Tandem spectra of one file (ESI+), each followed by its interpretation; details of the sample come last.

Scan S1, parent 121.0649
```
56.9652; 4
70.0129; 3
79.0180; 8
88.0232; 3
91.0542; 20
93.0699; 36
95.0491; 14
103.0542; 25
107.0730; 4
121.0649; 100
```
Composition C8H9O+; not identified further. Retention time: 0.4 min.
Fragment ions: 79.0180 C5H3O+ (loss of C3H6) | 91.0542 C7H7+ (loss of CH2O) | 93.0699 C7H9+ (loss of CO) | 95.0491 C6H7O+ (loss of C2H2) | 103.0542 C8H7+ (loss of H2O) | 121.0649 precursor

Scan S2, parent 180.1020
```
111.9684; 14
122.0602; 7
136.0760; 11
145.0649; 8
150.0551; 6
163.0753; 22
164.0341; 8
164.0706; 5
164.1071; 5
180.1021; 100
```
Composition C10H14NO2+; not identified further. Retention time: 0.5 min.
Fragment ions: 122.0602 C7H8NO+ (loss of C3H6O) | 136.0760 C8H10NO+ (loss of C2H4O) | 145.0649 C10H9O+ (loss of H2O + NH3) | 150.0551 C8H8NO2+ (loss of C2H6) | 163.0753 C10H11O2+ (loss of NH3) | 164.0706 C9H10NO2+ (loss of CH4) | 180.1021 precursor

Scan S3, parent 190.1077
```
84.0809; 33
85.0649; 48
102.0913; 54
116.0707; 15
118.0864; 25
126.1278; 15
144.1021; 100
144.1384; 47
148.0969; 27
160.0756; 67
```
Composition C8H16NO4+; not identified further. Likely class: Carboxylic acids and derivatives. Retention time: 0.5 min.
Fragment ions: 84.0809 C5H10N+ | 85.0649 C5H9O+ | 102.0913 C5H12NO+ (loss of C3H4O3) | 116.0707 C5H10NO2+ (loss of C3H6O2) | 118.0864 C5H12NO2+ (loss of C3H4O2) | 144.1021 C7H14NO2+ (loss of CH2O2) | 148.0969 C6H14NO3+ (loss of C2H2O)

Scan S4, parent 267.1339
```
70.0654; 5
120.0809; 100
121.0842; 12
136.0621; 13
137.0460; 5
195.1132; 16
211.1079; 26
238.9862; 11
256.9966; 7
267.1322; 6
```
Likely formula C13H18N2O4 ([M+H]+, ion C13H19N2O4+). Likely class: Carboxylic acids and derivatives. Retention time: 0.5 min.
Fragment ions: 70.0654 C4H8N+ | 120.0809 C8H10N+ | 195.1132 C10H15N2O2+ (loss of C3H4O2) | 211.1079 C10H15N2O3+ (loss of C3H4O) | 267.1322 precursor

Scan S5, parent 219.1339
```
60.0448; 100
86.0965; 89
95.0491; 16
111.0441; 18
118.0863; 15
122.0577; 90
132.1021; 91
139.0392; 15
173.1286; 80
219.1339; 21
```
Likely formula C9H18N2O4 ([M+H]+, ion C9H19N2O4+). Likely class: Carboxylic acids and derivatives. Retention time: 0.5 min.
Chance of each structure for C9H18N2O4 [M+H]+: 6% Ser-Ile, CCC(C)C(NC(=O)C(N)CO)C(=O)O | 5% Serylleucine, CC(C)CC(NC(=O)C(N)CO)C(=O)O | 89% other
Fragment ions: 60.0448 C2H6NO+ | 86.0965 C5H12N+ | 95.0491 C6H7O+ | 111.0441 C6H7O2+ | 118.0863 C5H12NO2+ | 132.1021 C6H14NO2+ (loss of C3H5NO2) | 173.1286 C8H17N2O2+ (loss of CH2O2) | 219.1339 precursor

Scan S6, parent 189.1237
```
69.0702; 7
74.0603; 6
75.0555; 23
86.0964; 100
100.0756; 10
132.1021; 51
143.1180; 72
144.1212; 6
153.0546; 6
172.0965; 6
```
Likely formula C8H16N2O3 ([M+H]+, ion C8H17N2O3+). Likely class: Carboxylic acids and derivatives. Retention time: 0.6 min.
Chance of each structure for C8H16N2O3 [M+H]+: 15% Gly-Ile, CCC(C)C(NC(=O)CN)C(=O)O | 12% Gly-Leu, CC(C)CC(NC(=O)CN)C(=O)O | 73% other
Fragment ions: 69.0702 C5H9+ | 74.0603 C3H8NO+ | 75.0555 C2H7N2O+ | 86.0964 C5H12N+ | 100.0756 C5H10NO+ (loss of C3H7NO2) | 132.1021 C6H14NO2+ (loss of C2H3NO) | 143.1180 C7H15N2O+ (loss of CH2O2) | 172.0965 C8H14NO3+ (loss of NH3)

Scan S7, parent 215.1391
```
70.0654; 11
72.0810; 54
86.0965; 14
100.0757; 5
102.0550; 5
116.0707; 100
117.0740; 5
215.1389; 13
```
C10H18N2O3, seen as [M+H]+. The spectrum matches Valylproline, OC(=O)C1CCCN1C(=O)C(N)C(C)C (MSI level 2). Belongs to Organic acids and derivatives / Carboxylic acids and derivatives. Retention time: 0.6 min.
Fragment ions: 70.0654 C4H8N+ pyrrolinium (proline/pyrrolidine immonium) | 72.0810 C4H10N+ valine immonium | 86.0965 C5H12N+ | 116.0707 C5H10NO2+ from *N1CCCC1C(=O)O | 215.1389 precursor

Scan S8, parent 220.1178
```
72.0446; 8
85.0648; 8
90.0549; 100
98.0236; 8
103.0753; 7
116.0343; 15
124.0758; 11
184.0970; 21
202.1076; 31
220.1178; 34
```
Putatively pantothenic acid (C9H17NO5, [M+H]+): CC(C)(CO)C(O)C(=O)NCCC(=O)O. Compound class: Organooxygen compounds. Retention time: 0.6 min.
Fragment ions: 72.0446 C3H6NO+ | 85.0648 C5H9O+ | 90.0549 C3H8NO2+ | 98.0236 C4H4NO2+ | 103.0753 C5H11O2+ from *C(O)C(C)(C)CO | 116.0343 C4H6NO3+ from *C(=O)NCCC(=O)O | 124.0758 C7H10NO+ (loss of C2H8O4) | 184.0970 C9H14NO3+ (loss of 2 H2O) | 202.1076 C9H16NO4+ (loss of H2O) | 220.1178 precursor

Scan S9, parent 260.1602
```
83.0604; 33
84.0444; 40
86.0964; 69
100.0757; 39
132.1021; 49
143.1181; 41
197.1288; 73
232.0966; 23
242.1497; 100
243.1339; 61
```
Likely formula C11H21N3O4 ([M+H]+, ion C11H22N3O4+). Likely class: Carboxylic acids and derivatives. Retention time: 0.6 min.
Chance of each structure for C11H21N3O4 [M+H]+: 10% Gln-Ile, CCC(C)C(NC(=O)C(N)CCC(N)=O)C(=O)O | 6% Gln-Leu, CC(C)CC(NC(=O)C(N)CCC(N)=O)C(=O)O | 84% other
Fragment ions: 83.0604 C4H7N2+ | 84.0444 C4H6NO+ | 86.0964 C5H12N+ | 100.0757 C5H10NO+ | 132.1021 C6H14NO2+ | 143.1181 C7H15N2O+ | 197.1288 C10H17N2O2+ (loss of CH5NO2) | 242.1497 C11H20N3O3+ (loss of H2O) | 243.1339 C11H19N2O4+ (loss of NH3)

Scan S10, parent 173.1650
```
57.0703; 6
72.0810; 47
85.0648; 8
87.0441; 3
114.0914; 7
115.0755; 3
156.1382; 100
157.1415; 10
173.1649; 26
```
Likely formula C9H20N2O ([M+H]+, ion C9H21N2O+). Likely class: Carboximidic acids and derivatives. Retention time: 0.6 min.
Fragment ions: 57.0703 C4H9+ | 72.0810 C4H10N+ | 85.0648 C5H9O+ (loss of C4H12N2) | 114.0914 C6H12NO+ (loss of C3H9N) | 156.1382 C9H18NO+ (loss of NH3) | 173.1649 precursor

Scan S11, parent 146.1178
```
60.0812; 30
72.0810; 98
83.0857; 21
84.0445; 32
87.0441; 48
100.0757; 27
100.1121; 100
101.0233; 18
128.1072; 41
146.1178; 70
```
Composition C7H16NO2+; not identified further. Retention time: 0.7 min.
Fragment ions: 60.0812 C3H10N+ (loss of C4H6O2) | 72.0810 C4H10N+ (loss of C3H6O2) | 83.0857 C6H11+ (loss of CH5NO2) | 84.0445 C4H6NO+ (loss of C3H10O) | 87.0441 C4H7O2+ (loss of C3H9N) | 100.0757 C5H10NO+ (loss of C2H6O) | 100.1121 C6H14N+ (loss of CH2O2) | 128.1072 C7H14NO+ (loss of H2O) | 146.1178 precursor

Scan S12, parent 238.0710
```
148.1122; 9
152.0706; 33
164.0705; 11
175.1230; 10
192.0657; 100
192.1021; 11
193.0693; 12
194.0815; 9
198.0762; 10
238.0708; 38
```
Composition C11H12NO5+; not identified further. Retention time: 0.7 min.
Fragment ions: 152.0706 C8H10NO2+ (loss of C3H2O3) | 164.0705 C9H10NO2+ (loss of C2H2O3) | 192.0657 C10H10NO3+ (loss of CH2O2) | 194.0815 C10H12NO3+ (loss of CO2) | 238.0708 precursor

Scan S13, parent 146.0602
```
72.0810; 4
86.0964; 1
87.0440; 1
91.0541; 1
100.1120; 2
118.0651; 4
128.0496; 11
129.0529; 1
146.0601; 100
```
Composition C9H8NO+; not identified further. Likely class: Indoles and derivatives. Retention time: 0.7 min.
Fragment ions: 91.0541 C7H7+ (loss of C2HNO) | 118.0651 C8H8N+ (loss of CO) | 128.0496 C9H6N+ (loss of H2O) | 146.0601 precursor

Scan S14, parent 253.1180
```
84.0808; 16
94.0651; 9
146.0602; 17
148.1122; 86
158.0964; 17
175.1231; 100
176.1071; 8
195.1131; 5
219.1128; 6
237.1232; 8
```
Tentative composition C12H17N2O4+. Retention time: 0.7 min.
Fragment ions: 84.0808 C5H10N+ | 94.0651 C6H8N+ | 146.0602 C9H8NO+ | 148.1122 C10H14N+ | 158.0964 C11H12N+ (loss of CH5NO4) | 175.1231 C11H15N2+ (loss of CH2O4) | 176.1071 C11H14NO+ (loss of CH3NO3) | 195.1131 C10H15N2O2+ (loss of C2H2O2)

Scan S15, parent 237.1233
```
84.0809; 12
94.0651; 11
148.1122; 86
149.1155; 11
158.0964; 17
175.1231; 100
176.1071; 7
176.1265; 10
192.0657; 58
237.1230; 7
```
Composition C12H17N2O3+; not identified further. Retention time: 0.8 min.
Chance of each structure for C12H18N2O4 [M+H-H2O]+: 15% pyrraline, NC(CCCCn1c(C=O)ccc1CO)C(=O)O | 85% other
Fragment ions: 84.0809 C5H10N+ | 94.0651 C6H8N+ | 148.1122 C10H14N+ (loss of C2H3NO3) | 158.0964 C11H12N+ (loss of CH5NO3) | 175.1231 C11H15N2+ (loss of CH2O3) | 176.1071 C11H14NO+ (loss of CH3NO2) | 192.0657 C10H10NO3+ (loss of C2H7N) | 237.1230 precursor

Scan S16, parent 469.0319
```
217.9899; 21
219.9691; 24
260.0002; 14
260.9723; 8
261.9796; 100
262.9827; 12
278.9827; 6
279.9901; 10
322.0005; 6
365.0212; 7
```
Unknown. Retention time: 0.8 min.

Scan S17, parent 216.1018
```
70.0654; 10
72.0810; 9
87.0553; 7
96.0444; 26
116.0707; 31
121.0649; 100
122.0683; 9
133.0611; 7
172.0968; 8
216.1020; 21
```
Composition C13H14NO2+; not identified further. Retention time: 0.8 min.
Fragment ions: 70.0654 C4H8N+ | 96.0444 C5H6NO+ | 116.0707 C5H10NO2+ | 121.0649 C8H9O+ (loss of C5H5NO) | 216.1020 precursor

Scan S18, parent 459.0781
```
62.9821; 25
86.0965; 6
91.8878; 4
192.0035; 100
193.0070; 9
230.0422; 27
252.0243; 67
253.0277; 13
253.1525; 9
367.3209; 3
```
Not annotated. Retention time: 0.9 min.

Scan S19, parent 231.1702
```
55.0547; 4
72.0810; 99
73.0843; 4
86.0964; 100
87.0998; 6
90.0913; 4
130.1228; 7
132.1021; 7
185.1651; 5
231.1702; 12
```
[M+H]+, C11H22N2O3, CCC(C)C(NC(=O)C(N)C(C)C)C(=O)O, ValylIsoleucine [level 2] The spectrum does not separate it from Leucylvaline (CC(C)CC(N)C(=O)NC(C(=O)O)C(C)C). Compound class: Organic acids and derivatives > Carboxylic acids and derivatives. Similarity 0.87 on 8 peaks. Retention time: 0.9 min.
Fragment ions: 55.0547 C4H7+ | 72.0810 C4H10N+ | 86.0964 C5H12N+ | 132.1021 C6H14NO2+ (loss of C5H9NO) | 185.1651 C10H21N2O+ (loss of CH2O2) | 231.1702 precursor

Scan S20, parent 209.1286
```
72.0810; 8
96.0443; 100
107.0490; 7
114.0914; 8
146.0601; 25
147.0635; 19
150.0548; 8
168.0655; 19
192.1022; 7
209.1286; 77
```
Composition C11H17N2O2+; not identified further. Retention time: 1.0 min.
Fragment ions: 72.0810 C4H10N+ | 96.0443 C5H6NO+ | 107.0490 C7H7O+ | 114.0914 C6H12NO+ (loss of C5H5NO) | 146.0601 C9H8NO+ (loss of C2H9NO) | 150.0548 C8H8NO2+ (loss of C3H9N) | 192.1022 C11H14NO2+ (loss of NH3) | 209.1286 precursor

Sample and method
Organism: Homo sapiens
Acquired on: Q Exactive
Study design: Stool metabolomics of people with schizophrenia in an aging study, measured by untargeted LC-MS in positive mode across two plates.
Method: positive mode, Q Exactive
Clinical group: schizophrenia
Material: stool
Study: Schizophrenia and aging study
Accession: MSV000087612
